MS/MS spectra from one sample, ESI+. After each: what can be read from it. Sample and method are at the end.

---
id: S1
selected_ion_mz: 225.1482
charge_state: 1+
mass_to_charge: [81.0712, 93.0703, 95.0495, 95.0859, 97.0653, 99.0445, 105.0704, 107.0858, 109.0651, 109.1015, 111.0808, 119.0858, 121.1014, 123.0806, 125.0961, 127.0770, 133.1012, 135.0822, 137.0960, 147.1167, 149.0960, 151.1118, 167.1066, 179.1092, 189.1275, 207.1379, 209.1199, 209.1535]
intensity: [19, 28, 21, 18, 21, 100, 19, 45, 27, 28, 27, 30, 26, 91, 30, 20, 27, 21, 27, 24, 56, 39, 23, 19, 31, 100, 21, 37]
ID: Composition C13H21O3+; not identified further. Confidence 1.00. RT = 2.4 min.
Fragment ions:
  207.1379 = C13H19O2+
  189.1275 = C13H17O+
  167.1066 = C10H15O2+
  151.1118 = C10H15O+
  149.0960 = C10H13O+
  147.1167 = C11H15+
  137.0960 = C9H13O+
  133.1012 = C10H13+
  121.1014 = C9H13+
  119.0858 = C9H11+
  111.0808 = C7H11O+
  109.1015 = C8H13+
  109.0651 = C7H9O+
  107.0858 = C8H11+
  105.0704 = C8H9+
  99.0445 = C5H7O2+
  97.0653 = C6H9O+
  95.0859 = C7H11+
  95.0495 = C6H7O+
  93.0703 = C7H9+

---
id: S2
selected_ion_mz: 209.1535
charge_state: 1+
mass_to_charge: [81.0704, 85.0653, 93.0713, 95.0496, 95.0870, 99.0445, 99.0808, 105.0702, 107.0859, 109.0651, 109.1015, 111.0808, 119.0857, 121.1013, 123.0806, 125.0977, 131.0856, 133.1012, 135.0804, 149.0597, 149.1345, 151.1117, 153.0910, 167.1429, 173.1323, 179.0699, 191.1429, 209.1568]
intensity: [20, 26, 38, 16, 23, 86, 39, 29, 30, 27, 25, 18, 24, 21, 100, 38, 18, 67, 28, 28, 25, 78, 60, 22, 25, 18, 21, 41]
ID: Composition C13H21O2+; not identified further. Confidence 1.00. RT = 2.4 min.
Fragment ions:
  191.1429 = C13H19O+
  173.1323 = C13H17+
  167.1429 = C11H19O+
  153.0910 = C9H13O2+
  151.1117 = C10H15O+
  135.0804 = C9H11O+
  133.1012 = C10H13+
  131.0856 = C10H11+
  121.1013 = C9H13+
  119.0857 = C9H11+
  111.0808 = C7H11O+
  109.1015 = C8H13+
  109.0651 = C7H9O+
  107.0859 = C8H11+
  105.0702 = C8H9+
  99.0808 = C6H11O+
  99.0445 = C5H7O2+
  95.0496 = C6H7O+
  85.0653 = C5H9O+
  81.0704 = C6H9+

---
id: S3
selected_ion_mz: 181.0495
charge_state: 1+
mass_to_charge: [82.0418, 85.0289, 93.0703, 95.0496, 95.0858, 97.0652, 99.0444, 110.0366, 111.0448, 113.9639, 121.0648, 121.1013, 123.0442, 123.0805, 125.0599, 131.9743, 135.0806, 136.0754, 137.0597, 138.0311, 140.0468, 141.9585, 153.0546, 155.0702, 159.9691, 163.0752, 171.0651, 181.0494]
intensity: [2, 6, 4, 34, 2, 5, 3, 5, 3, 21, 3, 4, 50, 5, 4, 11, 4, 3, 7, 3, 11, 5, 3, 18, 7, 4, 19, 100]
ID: Composition C9H9O4+; not identified further. Possibly formed in the source. Confidence 1.00. RT = 2.4 min.
Fragment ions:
  181.0494 = C9H9O4+ precursor
  153.0546 = C8H9O3+
  140.0468 = C7H8O3+•
  137.0597 = C8H9O2+
  125.0599 = C7H9O2+
  123.0442 = C7H7O2+
  111.0448 = C6H7O2+
  99.0444 = C5H7O2+
  97.0652 = C6H9O+
  95.0496 = C6H7O+
  93.0703 = C7H9+
  85.0289 = C4H5O2+

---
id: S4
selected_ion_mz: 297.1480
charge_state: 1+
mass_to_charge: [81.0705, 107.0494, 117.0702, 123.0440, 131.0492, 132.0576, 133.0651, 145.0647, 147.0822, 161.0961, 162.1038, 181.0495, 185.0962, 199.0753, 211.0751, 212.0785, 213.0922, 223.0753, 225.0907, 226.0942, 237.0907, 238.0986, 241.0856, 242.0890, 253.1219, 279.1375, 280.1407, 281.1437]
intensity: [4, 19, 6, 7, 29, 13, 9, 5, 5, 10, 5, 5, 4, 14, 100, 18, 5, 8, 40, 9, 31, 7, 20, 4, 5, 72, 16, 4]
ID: Composition C19H21O3+; not identified further. Confidence 1.00. RT = 2.4 min.
Fragment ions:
  279.1375 = C19H19O2+
  253.1219 = C17H17O2+
  241.0856 = C15H13O3+
  237.0907 = C16H13O2+
  225.0907 = C15H13O2+
  223.0753 = C15H11O2+
  213.0922 = C14H13O2+
  211.0751 = C14H11O2+
  199.0753 = C13H11O2+
  161.0961 = C11H13O+
  145.0647 = C10H9O+
  133.0651 = C9H9O+
  132.0576 = C9H8O+•
  131.0492 = C9H7O+
  123.0440 = C7H7O2+
  117.0702 = C9H9+
  107.0494 = C7H7O+
  81.0705 = C6H9+

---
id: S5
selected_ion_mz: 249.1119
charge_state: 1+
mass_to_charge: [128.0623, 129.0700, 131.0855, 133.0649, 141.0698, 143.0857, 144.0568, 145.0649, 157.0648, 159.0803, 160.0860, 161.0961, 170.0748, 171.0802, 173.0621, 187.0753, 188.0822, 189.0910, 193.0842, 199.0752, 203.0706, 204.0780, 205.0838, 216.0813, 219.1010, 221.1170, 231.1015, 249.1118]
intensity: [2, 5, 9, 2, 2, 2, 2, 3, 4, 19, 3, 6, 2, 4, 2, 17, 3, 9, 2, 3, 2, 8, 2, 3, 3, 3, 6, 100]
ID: Composition C14H17O4+; not identified further. Possibly formed in the source. Confidence 1.00. RT = 2.5 min.
Fragment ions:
  249.1118 = C14H17O4+ precursor
  231.1015 = C14H15O3+
  221.1170 = C13H17O3+
  219.1010 = C13H15O3+
  204.0780 = C12H12O3+•
  203.0706 = C12H11O3+
  199.0752 = C13H11O2+
  189.0910 = C12H13O2+
  187.0753 = C12H11O2+
  171.0802 = C12H11O+
  161.0961 = C11H13O+
  159.0803 = C11H11O+
  157.0648 = C11H9O+
  145.0649 = C10H9O+
  143.0857 = C11H11+
  141.0698 = C11H9+
  133.0649 = C9H9O+
  131.0855 = C10H11+
  129.0700 = C10H9+

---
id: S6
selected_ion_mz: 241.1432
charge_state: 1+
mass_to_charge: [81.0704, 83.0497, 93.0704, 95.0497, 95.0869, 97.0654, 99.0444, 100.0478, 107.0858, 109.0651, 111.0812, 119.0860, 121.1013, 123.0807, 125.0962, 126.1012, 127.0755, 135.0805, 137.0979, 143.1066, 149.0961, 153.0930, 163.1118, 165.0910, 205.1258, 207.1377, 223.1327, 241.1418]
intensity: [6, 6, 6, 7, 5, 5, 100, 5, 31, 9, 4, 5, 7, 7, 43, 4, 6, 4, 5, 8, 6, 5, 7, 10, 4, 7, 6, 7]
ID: Composition C13H21O4+; not identified further. Confidence 0.99. RT = 2.5 min.
Fragment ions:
  241.1418 = C13H21O4+ precursor
  223.1327 = C13H19O3+
  165.0910 = C10H13O2+
  163.1118 = C11H15O+
  149.0961 = C10H13O+
  143.1066 = C8H15O2+
  135.0805 = C9H11O+
  127.0755 = C7H11O2+
  121.1013 = C9H13+
  119.0860 = C9H11+
  111.0812 = C7H11O+
  109.0651 = C7H9O+
  107.0858 = C8H11+
  99.0444 = C5H7O2+
  97.0654 = C6H9O+
  95.0497 = C6H7O+
  93.0704 = C7H9+
  83.0497 = C5H7O+
  81.0704 = C6H9+

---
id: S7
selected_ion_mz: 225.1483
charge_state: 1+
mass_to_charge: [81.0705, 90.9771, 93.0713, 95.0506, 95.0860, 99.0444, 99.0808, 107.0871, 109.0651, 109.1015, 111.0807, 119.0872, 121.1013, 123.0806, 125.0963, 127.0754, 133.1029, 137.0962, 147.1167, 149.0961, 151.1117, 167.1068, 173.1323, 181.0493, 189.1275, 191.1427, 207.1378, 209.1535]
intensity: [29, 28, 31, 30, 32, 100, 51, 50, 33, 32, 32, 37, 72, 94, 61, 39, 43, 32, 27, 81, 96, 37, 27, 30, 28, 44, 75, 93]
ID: Composition C13H21O3+; not identified further. Confidence 1.00. RT = 2.5 min.
Fragment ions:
  207.1378 = C13H19O2+
  189.1275 = C13H17O+
  167.1068 = C10H15O2+
  151.1117 = C10H15O+
  149.0961 = C10H13O+
  147.1167 = C11H15+
  137.0962 = C9H13O+
  127.0754 = C7H11O2+
  121.1013 = C9H13+
  111.0807 = C7H11O+
  109.1015 = C8H13+
  109.0651 = C7H9O+
  99.0808 = C6H11O+
  99.0444 = C5H7O2+
  95.0860 = C7H11+
  81.0705 = C6H9+

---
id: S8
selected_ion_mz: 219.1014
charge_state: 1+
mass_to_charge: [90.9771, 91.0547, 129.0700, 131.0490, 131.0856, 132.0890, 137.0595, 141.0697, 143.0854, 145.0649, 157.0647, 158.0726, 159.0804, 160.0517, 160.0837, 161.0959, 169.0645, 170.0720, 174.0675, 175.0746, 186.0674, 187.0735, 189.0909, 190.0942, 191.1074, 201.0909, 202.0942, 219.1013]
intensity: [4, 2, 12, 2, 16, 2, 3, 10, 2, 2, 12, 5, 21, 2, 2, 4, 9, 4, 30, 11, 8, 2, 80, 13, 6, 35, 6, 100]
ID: Composition C13H15O3+; not identified further. Confidence 1.00. RT = 2.5 min.
Fragment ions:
  219.1013 = C13H15O3+ precursor
  201.0909 = C13H13O2+
  191.1074 = C12H15O2+
  189.0909 = C12H13O2+
  186.0674 = C12H10O2+•
  174.0675 = C11H10O2+•
  169.0645 = C12H9O+
  161.0959 = C11H13O+
  159.0804 = C11H11O+
  157.0647 = C11H9O+
  141.0697 = C11H9+
  131.0856 = C10H11+
  129.0700 = C10H9+

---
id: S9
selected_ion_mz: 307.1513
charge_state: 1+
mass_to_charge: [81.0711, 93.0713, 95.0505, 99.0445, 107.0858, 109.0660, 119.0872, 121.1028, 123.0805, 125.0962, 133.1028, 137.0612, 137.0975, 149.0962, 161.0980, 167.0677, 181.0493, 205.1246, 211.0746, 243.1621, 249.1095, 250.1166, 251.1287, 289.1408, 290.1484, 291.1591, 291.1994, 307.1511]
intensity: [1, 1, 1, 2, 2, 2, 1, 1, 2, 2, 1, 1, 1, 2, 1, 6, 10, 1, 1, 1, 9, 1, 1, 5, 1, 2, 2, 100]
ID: Composition C15H24NaO5+; not identified further. Confidence 0.97. RT = 2.5 min.
Fragment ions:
  307.1511 = C15H24NaO5+ precursor
  290.1484 = C15H23NaO4+•
  289.1408 = C15H22NaO4+
  251.1287 = C14H19O4+
  249.1095 = C12H18NaO4+
  181.0493 = C9H9O4+
  167.0677 = C7H12NaO3+
  149.0962 = C10H13O+
  107.0858 = C8H11+
  99.0445 = C5H7O2+

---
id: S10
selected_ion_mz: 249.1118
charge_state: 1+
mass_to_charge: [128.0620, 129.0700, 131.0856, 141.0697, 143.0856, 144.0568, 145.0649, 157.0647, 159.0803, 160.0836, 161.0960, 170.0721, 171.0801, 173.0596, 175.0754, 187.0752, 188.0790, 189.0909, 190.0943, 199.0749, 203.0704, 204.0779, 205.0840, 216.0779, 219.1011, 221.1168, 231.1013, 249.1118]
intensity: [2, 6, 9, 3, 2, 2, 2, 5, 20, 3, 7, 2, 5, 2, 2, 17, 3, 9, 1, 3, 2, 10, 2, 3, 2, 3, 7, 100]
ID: Composition C14H17O4+; not identified further. Confidence 1.00. RT = 2.6 min.
Fragment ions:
  249.1118 = C14H17O4+ precursor
  231.1013 = C14H15O3+
  221.1168 = C13H17O3+
  219.1011 = C13H15O3+
  216.0779 = C13H12O3+•
  204.0779 = C12H12O3+•
  203.0704 = C12H11O3+
  199.0749 = C13H11O2+
  189.0909 = C12H13O2+
  187.0752 = C12H11O2+
  175.0754 = C11H11O2+
  173.0596 = C11H9O2+
  171.0801 = C12H11O+
  170.0721 = C12H10O+•
  161.0960 = C11H13O+
  159.0803 = C11H11O+
  157.0647 = C11H9O+
  145.0649 = C10H9O+
  144.0568 = C10H8O+•
  143.0856 = C11H11+
  141.0697 = C11H9+
  131.0856 = C10H11+
  129.0700 = C10H9+
  128.0620 = C10H8+•

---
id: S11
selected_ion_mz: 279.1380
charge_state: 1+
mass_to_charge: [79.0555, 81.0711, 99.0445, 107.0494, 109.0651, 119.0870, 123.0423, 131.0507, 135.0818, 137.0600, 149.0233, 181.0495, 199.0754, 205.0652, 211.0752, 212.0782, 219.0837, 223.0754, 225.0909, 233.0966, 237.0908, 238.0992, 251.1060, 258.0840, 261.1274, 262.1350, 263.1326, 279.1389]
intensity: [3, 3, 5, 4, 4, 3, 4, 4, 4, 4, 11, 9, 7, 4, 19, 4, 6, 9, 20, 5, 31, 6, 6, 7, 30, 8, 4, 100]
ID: Composition C19H19O2+; not identified further. Confidence 1.00. RT = 2.6 min.
Fragment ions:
  279.1389 = C19H19O2+ precursor
  262.1350 = C19H18O+•
  261.1274 = C19H17O+
  251.1060 = C17H15O2+
  238.0992 = C16H14O2+•
  237.0908 = C16H13O2+
  233.0966 = C17H13O+
  225.0909 = C15H13O2+
  223.0754 = C15H11O2+
  211.0752 = C14H11O2+
  205.0652 = C15H9O+
  199.0754 = C13H11O2+
  137.0600 = C8H9O2+
  109.0651 = C7H9O+
  107.0494 = C7H7O+
  99.0445 = C5H7O2+

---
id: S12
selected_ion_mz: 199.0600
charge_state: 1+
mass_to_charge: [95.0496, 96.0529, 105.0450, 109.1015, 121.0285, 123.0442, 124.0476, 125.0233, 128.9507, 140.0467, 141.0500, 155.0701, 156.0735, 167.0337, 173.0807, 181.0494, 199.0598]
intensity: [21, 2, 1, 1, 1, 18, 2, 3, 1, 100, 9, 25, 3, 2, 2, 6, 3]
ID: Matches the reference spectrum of Syringic acid. Formula C9H10O5, ion [M+H]+, structure COc1cc(C(=O)O)cc(OC)c1O. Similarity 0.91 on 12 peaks. RT = 2.6 min.
Fragment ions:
  199.0598 = C9H11O5+ precursor
  181.0494 = C9H9O4+
  167.0337 = C8H7O4+
  155.0701 = C8H11O3+
  140.0467 = C7H8O3+•
  125.0233 = C6H5O3+
  123.0442 = C7H7O2+
  121.0285 = C7H5O2+
  95.0496 = C6H7O+

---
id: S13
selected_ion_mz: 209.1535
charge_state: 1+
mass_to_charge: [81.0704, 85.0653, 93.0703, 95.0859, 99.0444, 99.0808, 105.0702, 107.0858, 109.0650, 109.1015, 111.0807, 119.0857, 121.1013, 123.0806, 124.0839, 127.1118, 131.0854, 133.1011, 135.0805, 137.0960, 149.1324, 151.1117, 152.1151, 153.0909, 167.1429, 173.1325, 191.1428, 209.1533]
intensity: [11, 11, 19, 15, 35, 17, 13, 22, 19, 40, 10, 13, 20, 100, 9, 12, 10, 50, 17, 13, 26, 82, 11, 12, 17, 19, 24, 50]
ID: Composition C13H21O2+; not identified further. Confidence 1.00. RT = 2.6 min.
Fragment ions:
  209.1533 = C13H21O2+ precursor
  191.1428 = C13H19O+
  173.1325 = C13H17+
  167.1429 = C11H19O+
  153.0909 = C9H13O2+
  151.1117 = C10H15O+
  149.1324 = C11H17+
  137.0960 = C9H13O+
  135.0805 = C9H11O+
  133.1011 = C10H13+
  131.0854 = C10H11+
  127.1118 = C8H15O+
  121.1013 = C9H13+
  119.0857 = C9H11+
  111.0807 = C7H11O+
  109.1015 = C8H13+
  109.0650 = C7H9O+
  107.0858 = C8H11+
  105.0702 = C8H9+
  99.0808 = C6H11O+
  99.0444 = C5H7O2+
  95.0859 = C7H11+
  93.0703 = C7H9+
  85.0653 = C5H9O+
  81.0704 = C6H9+

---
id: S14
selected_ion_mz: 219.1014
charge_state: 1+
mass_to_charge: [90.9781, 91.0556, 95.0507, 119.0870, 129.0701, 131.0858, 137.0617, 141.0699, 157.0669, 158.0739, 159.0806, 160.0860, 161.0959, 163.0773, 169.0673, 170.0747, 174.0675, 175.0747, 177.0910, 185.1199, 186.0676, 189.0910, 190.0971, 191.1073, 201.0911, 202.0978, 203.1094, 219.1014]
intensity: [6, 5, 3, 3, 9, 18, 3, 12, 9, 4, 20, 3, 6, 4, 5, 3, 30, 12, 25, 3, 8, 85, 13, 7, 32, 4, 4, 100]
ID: Composition C13H15O3+; not identified further. Possibly formed in the source. Confidence 1.00. RT = 2.6 min.
Fragment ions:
  219.1014 = C13H15O3+ precursor
  201.0911 = C13H13O2+
  191.1073 = C12H15O2+
  189.0910 = C12H13O2+
  177.0910 = C11H13O2+
  175.0747 = C11H11O2+
  174.0675 = C11H10O2+•
  161.0959 = C11H13O+
  159.0806 = C11H11O+
  141.0699 = C11H9+
  131.0858 = C10H11+
  129.0701 = C10H9+

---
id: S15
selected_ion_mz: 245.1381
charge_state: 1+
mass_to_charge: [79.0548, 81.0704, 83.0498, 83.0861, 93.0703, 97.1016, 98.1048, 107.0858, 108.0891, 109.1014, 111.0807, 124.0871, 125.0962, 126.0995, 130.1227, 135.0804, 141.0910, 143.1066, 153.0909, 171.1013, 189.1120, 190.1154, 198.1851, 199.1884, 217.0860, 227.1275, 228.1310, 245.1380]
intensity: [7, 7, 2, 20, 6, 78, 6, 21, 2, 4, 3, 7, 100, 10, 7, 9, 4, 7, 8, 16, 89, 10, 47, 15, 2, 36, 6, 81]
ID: Composition C12H21O5+; not identified further. Confidence 0.99. RT = 2.7 min.
Fragment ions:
  245.1380 = C12H21O5+ precursor
  227.1275 = C12H19O4+
  189.1120 = C9H17O4+
  171.1013 = C9H15O3+
  153.0909 = C9H13O2+
  143.1066 = C8H15O2+
  141.0910 = C8H13O2+
  135.0804 = C9H11O+
  109.1014 = C8H13+
  107.0858 = C8H11+
  97.1016 = C7H13+
  93.0703 = C7H9+
  83.0861 = C6H11+
  81.0704 = C6H9+
  79.0548 = C6H7+

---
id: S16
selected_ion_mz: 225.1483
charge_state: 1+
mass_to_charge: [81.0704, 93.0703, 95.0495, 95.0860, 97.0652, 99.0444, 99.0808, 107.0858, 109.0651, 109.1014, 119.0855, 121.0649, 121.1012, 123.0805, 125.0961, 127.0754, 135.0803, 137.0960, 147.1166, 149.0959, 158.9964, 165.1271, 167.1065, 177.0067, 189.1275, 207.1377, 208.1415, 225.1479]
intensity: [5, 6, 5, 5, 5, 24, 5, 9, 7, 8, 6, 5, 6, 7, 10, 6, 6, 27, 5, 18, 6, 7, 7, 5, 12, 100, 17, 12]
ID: Ion C13H21O3+, likely [M+H]+ of C13H20O3; structure open. Confidence 0.89. RT = 2.8 min.
Fragment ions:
  225.1479 = C13H21O3+ precursor
  207.1377 = C13H19O2+
  189.1275 = C13H17O+
  167.1065 = C10H15O2+
  165.1271 = C11H17O+
  149.0959 = C10H13O+
  147.1166 = C11H15+
  137.0960 = C9H13O+
  135.0803 = C9H11O+
  127.0754 = C7H11O2+
  121.1012 = C9H13+
  121.0649 = C8H9O+
  119.0855 = C9H11+
  109.1014 = C8H13+
  109.0651 = C7H9O+
  107.0858 = C8H11+
  99.0808 = C6H11O+
  99.0444 = C5H7O2+
  97.0652 = C6H9O+
  95.0860 = C7H11+
  95.0495 = C6H7O+
  93.0703 = C7H9+
  81.0704 = C6H9+

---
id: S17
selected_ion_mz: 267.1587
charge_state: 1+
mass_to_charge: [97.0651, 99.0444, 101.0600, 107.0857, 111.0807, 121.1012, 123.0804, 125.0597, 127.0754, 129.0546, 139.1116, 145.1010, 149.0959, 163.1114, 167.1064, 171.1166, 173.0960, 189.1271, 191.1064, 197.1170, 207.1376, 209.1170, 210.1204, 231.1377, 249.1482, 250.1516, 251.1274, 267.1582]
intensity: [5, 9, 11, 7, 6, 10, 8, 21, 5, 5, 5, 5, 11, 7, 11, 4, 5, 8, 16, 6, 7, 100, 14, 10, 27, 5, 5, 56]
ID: Composition C15H23O4+; not identified further. Confidence 1.00. RT = 2.8 min.
Fragment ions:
  267.1582 = C15H23O4+ precursor
  251.1274 = C14H19O4+
  249.1482 = C15H21O3+
  231.1377 = C15H19O2+
  209.1170 = C12H17O3+
  207.1376 = C13H19O2+
  197.1170 = C11H17O3+
  191.1064 = C12H15O2+
  189.1271 = C13H17O+
  173.0960 = C12H13O+
  171.1166 = C13H15+
  167.1064 = C10H15O2+
  163.1114 = C11H15O+
  149.0959 = C10H13O+
  145.1010 = C11H13+
  139.1116 = C9H15O+
  129.0546 = C6H9O3+
  127.0754 = C7H11O2+
  125.0597 = C7H9O2+
  121.1012 = C9H13+
  111.0807 = C7H11O+
  107.0857 = C8H11+
  101.0600 = C5H9O2+
  99.0444 = C5H7O2+
  97.0651 = C6H9O+

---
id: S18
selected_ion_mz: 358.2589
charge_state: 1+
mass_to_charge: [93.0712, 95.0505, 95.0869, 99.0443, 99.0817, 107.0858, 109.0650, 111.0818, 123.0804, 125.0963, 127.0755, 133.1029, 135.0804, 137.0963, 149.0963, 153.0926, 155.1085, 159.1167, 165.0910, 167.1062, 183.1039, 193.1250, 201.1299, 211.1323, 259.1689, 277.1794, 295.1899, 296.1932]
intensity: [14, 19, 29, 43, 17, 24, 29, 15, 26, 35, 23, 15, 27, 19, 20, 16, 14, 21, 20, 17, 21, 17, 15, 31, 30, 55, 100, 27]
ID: Composition C19H36NO5+; not identified further. Confidence 1.00. RT = 2.9 min.
Fragment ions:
  295.1899 = C17H27O4+
  277.1794 = C17H25O3+
  259.1689 = C17H23O2+
  211.1323 = C12H19O3+
  183.1039 = C13H13N+•
  167.1062 = C10H15O2+
  165.0910 = C10H13O2+
  159.1167 = C12H15+
  149.0963 = C10H13O+
  137.0963 = C9H13O+
  135.0804 = C9H11O+
  127.0755 = C7H11O2+
  109.0650 = C7H9O+
  107.0858 = C8H11+
  99.0443 = C5H7O2+

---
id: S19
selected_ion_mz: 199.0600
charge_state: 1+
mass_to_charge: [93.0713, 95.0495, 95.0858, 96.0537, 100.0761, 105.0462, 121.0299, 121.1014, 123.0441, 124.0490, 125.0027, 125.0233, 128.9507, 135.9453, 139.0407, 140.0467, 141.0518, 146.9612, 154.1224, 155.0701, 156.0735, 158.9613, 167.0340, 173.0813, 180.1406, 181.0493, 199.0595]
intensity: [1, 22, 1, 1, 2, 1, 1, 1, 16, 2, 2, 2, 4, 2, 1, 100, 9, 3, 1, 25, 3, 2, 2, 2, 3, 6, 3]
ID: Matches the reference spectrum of Syringic acid. Formula C9H10O5, ion [M+H]+, structure COc1cc(C(=O)O)cc(OC)c1O. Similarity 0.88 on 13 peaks. RT = 3.0 min.
Fragment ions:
  199.0595 = C9H11O5+ precursor
  181.0493 = C9H9O4+
  167.0340 = C8H7O4+
  155.0701 = C8H11O3+
  140.0467 = C7H8O3+•
  125.0233 = C6H5O3+
  123.0441 = C7H7O2+
  95.0495 = C6H7O+

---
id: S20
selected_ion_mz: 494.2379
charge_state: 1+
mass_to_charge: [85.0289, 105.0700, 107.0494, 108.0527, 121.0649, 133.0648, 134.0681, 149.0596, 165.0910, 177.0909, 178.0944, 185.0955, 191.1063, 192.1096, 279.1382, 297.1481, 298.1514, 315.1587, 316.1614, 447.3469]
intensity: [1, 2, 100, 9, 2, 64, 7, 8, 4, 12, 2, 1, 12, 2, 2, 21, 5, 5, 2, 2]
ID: Neutral formula C25H32O9 ([M+NH4]+); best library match 1,7-bis(4-hydroxyphenyl)-5-[(2R,3R,4S,5S,6R)-3,4,5-trihydroxy-6-(hydroxymethyl)oxan-2-yl]oxyheptan-3-one, SMILES O=C(CCc1ccc(O)cc1)CC(CCc1ccc(O)cc1)OC1OC(CO)C(O)C(O)C1O. A positional isomer or stereoisomer could give the same spectrum. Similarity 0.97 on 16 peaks. RT = 3.0 min.
Fragment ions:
  315.1587 = C19H23O4+
  297.1481 = C19H21O3+
  191.1063 = C12H15O2+
  185.0955 = C13H13O+
  177.0909 = C11H13O2+
  165.0910 = C10H13O2+
  149.0596 = C9H9O2+
  133.0648 = C9H9O+
  121.0649 = C8H9O+
  107.0494 = C7H7O+
  105.0700 = C8H9+
  85.0289 = C4H5O2+

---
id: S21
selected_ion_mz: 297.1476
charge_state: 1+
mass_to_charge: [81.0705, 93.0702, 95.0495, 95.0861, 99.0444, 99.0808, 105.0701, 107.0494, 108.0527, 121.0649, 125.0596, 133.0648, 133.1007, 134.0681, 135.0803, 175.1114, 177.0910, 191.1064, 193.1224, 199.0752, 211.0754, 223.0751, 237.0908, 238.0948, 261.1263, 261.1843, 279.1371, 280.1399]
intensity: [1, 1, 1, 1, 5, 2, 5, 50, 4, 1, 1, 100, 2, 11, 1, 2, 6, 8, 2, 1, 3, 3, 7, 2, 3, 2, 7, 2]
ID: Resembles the [M+H-H2O]+ spectrum of Enterolactone (O=C1OCC(Cc2cccc(O)c2)C1Cc1cccc(O)c1, m/z 281.1172); the precursor differs by +CH4. Ion formula C19H21O3+. The link is tentative. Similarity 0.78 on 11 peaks. Co-elutes with S20, which gives this ion as a fragment: possibly formed in the source. RT = 3.0 min.
Fragment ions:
  133.0648 = C9H9O+
  107.0494 = C7H7O+
  105.0701 = C8H9+
  95.0861 = C7H11+
  81.0705 = C6H9+

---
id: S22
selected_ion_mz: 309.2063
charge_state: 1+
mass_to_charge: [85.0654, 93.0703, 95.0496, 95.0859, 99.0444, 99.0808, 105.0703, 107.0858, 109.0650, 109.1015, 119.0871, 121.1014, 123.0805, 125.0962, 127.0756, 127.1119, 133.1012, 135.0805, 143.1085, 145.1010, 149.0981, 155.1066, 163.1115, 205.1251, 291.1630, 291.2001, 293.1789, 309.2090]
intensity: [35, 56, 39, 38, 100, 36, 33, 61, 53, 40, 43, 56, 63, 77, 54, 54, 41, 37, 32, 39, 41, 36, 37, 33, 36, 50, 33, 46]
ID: Composition C18H29O4+; not identified further. Confidence 1.00. RT = 3.1 min.
Fragment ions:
  309.2090 = C18H29O4+ precursor
  163.1115 = C11H15O+
  155.1066 = C9H15O2+
  145.1010 = C11H13+
  135.0805 = C9H11O+
  133.1012 = C10H13+
  127.1119 = C8H15O+
  127.0756 = C7H11O2+
  121.1014 = C9H13+
  109.1015 = C8H13+
  109.0650 = C7H9O+
  107.0858 = C8H11+
  105.0703 = C8H9+
  99.0808 = C6H11O+
  99.0444 = C5H7O2+
  95.0859 = C7H11+
  95.0496 = C6H7O+
  93.0703 = C7H9+
  85.0654 = C5H9O+

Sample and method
Source given for the study: drinking fountain
Instrument: Q Exactive
Preparation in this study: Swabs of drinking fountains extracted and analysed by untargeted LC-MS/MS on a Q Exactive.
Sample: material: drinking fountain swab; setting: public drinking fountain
Title: Wide MS Course Human Habitat Group 5
Repository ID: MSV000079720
